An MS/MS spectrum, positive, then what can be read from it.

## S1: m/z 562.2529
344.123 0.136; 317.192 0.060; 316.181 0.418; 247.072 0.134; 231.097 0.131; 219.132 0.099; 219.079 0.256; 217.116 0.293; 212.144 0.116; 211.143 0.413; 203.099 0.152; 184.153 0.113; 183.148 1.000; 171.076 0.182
Ion C23H40N5O9S+, likely [M+H]+ of C23H39N5O9S; structure open. Likely class: Polypeptides. RT 2.9 min.
Assigned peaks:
- m/z 171.076 C7H11N2O3+
- m/z 183.148 C10H19N2O+
- m/z 211.143 C11H19N2O2+
- m/z 217.116 C9H17N2O4+
- m/z 219.132 C9H19N2O4+
- m/z 231.097 C9H15N2O5+

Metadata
Source: Staphylococcus aureus
Instrument: impact
Strain: D712
Medium: RPMI + 10% LB
Time: 1.50 h
Method: positive polarity, MS2
Data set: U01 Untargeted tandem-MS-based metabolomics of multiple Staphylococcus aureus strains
